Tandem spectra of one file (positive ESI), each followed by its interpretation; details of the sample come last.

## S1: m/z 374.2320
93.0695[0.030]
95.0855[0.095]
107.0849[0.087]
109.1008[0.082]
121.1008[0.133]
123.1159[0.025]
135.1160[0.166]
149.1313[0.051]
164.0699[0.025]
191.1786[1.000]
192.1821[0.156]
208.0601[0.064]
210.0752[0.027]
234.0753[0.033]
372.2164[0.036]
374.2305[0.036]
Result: Best ion formula, uncertain: C22H32NO4+. Estimated probability 0.81. RT 587 s.

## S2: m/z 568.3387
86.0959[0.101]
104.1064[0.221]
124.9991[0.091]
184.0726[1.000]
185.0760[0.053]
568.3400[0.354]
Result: lysophosphatidylcholine; LPC 22:6; C30H50NO7P; [M+H]+. RT 571 s.

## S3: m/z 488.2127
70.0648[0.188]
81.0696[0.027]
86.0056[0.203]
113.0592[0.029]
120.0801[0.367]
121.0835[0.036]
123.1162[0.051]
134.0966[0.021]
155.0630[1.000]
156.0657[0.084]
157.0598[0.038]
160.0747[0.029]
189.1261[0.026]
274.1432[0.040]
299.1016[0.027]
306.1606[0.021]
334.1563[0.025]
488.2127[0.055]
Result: Likely formula C26H34ClN3O2S ([M+H]+, ion C26H35ClN3O2S+). Class: Carboxylic acids and derivatives. Estimated probability 0.75. RT 622 s.

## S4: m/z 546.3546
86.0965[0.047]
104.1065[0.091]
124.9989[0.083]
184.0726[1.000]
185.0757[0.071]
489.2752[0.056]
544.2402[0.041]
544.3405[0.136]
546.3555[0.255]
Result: [M+H]+ of LPC 20:3, C28H52NO7P (rule-based lipid annotation). RT 576 s.

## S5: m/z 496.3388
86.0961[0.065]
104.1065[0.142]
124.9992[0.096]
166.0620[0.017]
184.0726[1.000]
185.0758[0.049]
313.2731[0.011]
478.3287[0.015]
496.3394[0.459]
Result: Lipid: LPC 16:0 (C24H50NO7P, [M+H]+). RT 573 s.

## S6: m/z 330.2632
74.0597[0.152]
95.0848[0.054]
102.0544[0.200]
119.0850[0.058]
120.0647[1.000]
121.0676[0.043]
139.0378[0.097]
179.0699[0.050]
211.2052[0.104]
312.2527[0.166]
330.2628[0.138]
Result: Likely formula C18H35NO4 ([M+H]+, ion C18H36NO4+). Class: Carboxylic acids and derivatives. Estimated probability 0.98. RT 594 s.
Possible structures for C18H35NO4 [M+H]+ (probability): Thr-C14:0, CCCCCCCCCCCCCC(=O)NC(C(=O)O)C(C)O: 0.19 | other: 0.81

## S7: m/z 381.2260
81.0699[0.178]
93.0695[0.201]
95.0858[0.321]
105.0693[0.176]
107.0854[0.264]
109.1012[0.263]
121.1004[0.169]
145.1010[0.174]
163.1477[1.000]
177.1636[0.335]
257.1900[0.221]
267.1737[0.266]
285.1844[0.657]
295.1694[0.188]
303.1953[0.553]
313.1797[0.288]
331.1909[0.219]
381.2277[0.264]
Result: The ion is C21H33O6+. Estimated probability 0.99. RT 603 s.

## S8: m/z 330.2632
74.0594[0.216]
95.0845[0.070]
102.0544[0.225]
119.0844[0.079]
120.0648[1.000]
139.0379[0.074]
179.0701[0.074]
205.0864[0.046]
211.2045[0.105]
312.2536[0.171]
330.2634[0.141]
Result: Likely formula C18H35NO4 ([M+H]+, ion C18H36NO4+). Class: Carboxylic acids and derivatives. Estimated probability 0.97. RT 592 s.
Possible structures for C18H35NO4 [M+H]+ (probability): Thr-C14:0, CCCCCCCCCCCCCC(=O)NC(C(=O)O)C(C)O: 0.19 | other: 0.81

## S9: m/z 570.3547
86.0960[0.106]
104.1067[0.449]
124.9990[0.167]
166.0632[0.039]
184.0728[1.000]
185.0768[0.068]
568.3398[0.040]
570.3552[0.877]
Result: Level 3: LPC 22:5 | C30H52NO7P | [M+H]+. RT 587 s.

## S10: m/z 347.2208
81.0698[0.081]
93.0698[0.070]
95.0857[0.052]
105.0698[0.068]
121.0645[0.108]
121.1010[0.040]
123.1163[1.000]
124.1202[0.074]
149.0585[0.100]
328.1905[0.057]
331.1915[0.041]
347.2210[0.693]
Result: Likely formula C21H30O4 ([M+H]+, ion C21H31O4+). Estimated probability 0.81. RT 573 s.

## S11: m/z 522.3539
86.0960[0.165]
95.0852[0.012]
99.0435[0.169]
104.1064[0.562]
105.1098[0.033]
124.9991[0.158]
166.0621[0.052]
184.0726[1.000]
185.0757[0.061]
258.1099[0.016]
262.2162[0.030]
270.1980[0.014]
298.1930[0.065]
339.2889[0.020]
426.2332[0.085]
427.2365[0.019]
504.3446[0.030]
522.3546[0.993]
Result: lysophosphatidylcholine; LPC 18:1; C26H52NO7P; [M+H]+. Double-bond position and branching are not determined. RT 620 s.

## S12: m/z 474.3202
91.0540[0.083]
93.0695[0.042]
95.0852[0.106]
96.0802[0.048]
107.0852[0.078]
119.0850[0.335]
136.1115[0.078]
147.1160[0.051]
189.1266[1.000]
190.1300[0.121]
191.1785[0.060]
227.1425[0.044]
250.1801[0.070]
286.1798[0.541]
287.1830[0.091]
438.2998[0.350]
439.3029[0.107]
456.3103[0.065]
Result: The ion is C28H44NO5+. Estimated probability 0.95. RT 614 s.

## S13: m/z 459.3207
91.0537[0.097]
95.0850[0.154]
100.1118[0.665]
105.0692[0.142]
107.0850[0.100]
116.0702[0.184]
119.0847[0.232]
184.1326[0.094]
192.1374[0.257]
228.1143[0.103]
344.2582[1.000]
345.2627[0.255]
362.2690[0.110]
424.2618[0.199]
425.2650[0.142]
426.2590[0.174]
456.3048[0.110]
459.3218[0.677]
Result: Likely formula C27H42N2O4 ([M+H]+, ion C27H43N2O4+). Estimated probability 0.95. RT 645 s.

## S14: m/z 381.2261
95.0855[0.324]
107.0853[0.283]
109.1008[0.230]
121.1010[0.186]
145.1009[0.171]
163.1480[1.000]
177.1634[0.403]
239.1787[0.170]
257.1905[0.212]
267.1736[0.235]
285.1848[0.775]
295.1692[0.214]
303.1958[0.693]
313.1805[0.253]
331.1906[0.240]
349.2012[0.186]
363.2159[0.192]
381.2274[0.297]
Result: The ion is C21H33O6+. Estimated probability 0.99. RT 602 s.

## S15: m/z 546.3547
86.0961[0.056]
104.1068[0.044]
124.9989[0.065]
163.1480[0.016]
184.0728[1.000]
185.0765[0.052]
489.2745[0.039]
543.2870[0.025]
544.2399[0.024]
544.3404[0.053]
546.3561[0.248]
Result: Fragments are those of a lysophosphatidylcholine. Mass fits LPC 20:3, C28H52NO7P, as [M+H]+. RT 580 s.

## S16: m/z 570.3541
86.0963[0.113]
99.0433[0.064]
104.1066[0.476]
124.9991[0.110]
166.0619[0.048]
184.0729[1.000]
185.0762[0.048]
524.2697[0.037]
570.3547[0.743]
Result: Fragments are those of a lysophosphatidylcholine. Mass fits LPC 22:5, C30H52NO7P, as [M+H]+. RT 621 s.

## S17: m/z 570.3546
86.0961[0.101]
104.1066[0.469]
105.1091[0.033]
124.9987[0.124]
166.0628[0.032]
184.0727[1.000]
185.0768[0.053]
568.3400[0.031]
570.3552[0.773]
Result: Lipid: LPC 22:5 (C30H52NO7P, [M+H]+). RT 585 s.

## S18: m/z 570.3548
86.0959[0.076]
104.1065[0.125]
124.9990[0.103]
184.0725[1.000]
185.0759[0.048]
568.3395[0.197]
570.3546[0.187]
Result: [M+H]+ of LPC 22:5, C30H52NO7P (rule-based lipid annotation). The chain is known only by its carbons and double bonds. RT 574 s.

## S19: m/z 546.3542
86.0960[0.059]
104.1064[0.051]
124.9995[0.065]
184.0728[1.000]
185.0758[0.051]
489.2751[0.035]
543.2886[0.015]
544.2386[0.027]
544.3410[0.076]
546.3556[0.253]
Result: Level 3: LPC 20:3 | C28H52NO7P | [M+H]+. RT 578 s.

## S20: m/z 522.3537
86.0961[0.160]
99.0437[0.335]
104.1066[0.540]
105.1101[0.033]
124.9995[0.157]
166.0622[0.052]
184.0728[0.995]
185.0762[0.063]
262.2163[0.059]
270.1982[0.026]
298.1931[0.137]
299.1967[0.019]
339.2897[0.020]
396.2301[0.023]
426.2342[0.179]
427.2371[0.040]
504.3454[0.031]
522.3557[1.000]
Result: LPC 18:1, C26H52NO7P, [M+H]+; lysophosphatidylcholine by its class-specific fragments. RT 617 s.

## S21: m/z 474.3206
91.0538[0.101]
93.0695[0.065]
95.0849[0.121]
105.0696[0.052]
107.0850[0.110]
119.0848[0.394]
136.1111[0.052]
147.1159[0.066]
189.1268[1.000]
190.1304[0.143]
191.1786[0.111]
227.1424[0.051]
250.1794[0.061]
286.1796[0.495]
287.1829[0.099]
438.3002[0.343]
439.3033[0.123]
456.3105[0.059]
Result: The ion is C28H44NO5+. Estimated probability 0.95. RT 612 s.

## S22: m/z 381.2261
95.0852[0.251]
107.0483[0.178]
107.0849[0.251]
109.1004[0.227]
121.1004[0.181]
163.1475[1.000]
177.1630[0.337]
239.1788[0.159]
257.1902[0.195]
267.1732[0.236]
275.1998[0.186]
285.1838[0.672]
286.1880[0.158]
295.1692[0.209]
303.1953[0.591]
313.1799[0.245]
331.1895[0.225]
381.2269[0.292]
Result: The ion is C21H33O6+. Estimated probability 0.99. RT 614 s.

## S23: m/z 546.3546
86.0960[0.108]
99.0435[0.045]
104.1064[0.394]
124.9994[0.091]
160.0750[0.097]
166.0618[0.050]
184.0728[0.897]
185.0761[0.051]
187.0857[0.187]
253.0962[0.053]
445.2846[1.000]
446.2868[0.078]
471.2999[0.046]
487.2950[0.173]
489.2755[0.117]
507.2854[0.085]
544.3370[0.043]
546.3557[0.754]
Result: Fragments are those of a lysophosphatidylcholine. Mass fits LPC 20:3, C28H52NO7P, as [M+H]+. RT 592 s.

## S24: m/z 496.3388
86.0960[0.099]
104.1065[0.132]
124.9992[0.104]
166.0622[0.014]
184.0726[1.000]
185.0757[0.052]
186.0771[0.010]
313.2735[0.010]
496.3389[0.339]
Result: lysophosphatidylcholine; LPC 16:0; C24H50NO7P; [M+H]+. RT 571 s.

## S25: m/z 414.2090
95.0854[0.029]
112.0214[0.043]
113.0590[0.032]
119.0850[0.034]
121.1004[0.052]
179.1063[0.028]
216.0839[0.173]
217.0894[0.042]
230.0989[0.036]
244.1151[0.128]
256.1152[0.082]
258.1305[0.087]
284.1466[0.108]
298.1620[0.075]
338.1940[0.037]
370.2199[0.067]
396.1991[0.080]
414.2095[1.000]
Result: Ion C24H32NO3S+; neutral C24H31NO3S, RDBE 10; structure open. RT 646 s.

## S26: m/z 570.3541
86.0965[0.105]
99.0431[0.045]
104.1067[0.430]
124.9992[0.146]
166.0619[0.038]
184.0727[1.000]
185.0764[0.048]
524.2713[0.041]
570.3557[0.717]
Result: LPC 22:5, C30H52NO7P, [M+H]+; lysophosphatidylcholine by its class-specific fragments. RT 619 s.

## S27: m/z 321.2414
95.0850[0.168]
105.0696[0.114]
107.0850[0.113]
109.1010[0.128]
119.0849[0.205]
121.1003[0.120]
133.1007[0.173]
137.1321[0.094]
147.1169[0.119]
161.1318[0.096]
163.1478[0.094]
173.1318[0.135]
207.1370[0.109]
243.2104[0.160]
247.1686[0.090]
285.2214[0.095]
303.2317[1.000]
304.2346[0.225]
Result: Likely formula C20H32O3 ([M+H]+, ion C20H33O3+). Estimated probability 0.85. RT 600 s.
Possible structures for C20H32O3 [M+H]+ (probability): CC1=C(CCC(C)CC(=O)O)C2(C)CCCC(C)(C)C2C(=O)C1: 0.08 | Grindelic acid, CC1=CCC2C(C)(C)CCCC2(C)C12CCC(C)(CC(=O)O)O2: 0.04 | other: 0.88

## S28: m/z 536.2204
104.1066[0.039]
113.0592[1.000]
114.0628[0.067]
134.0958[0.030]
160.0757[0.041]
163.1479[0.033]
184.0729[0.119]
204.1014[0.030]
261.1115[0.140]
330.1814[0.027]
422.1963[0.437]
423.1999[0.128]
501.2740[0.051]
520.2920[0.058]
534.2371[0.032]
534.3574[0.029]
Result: No confident match or formula. RT 589 s.

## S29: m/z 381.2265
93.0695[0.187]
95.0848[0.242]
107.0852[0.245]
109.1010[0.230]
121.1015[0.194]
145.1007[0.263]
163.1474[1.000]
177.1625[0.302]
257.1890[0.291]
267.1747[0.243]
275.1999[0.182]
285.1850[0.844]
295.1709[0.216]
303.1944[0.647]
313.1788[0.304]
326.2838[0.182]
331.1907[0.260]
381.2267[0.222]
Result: The ion is C21H33O6+. Estimated probability 0.99. RT 600 s.

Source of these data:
Organism or sample type: Dendrilla (sponge)
Material: frozen sponge tissue
Setting: Solomon Islands
Extract: dichloromethane-methanol (1:1)
Method: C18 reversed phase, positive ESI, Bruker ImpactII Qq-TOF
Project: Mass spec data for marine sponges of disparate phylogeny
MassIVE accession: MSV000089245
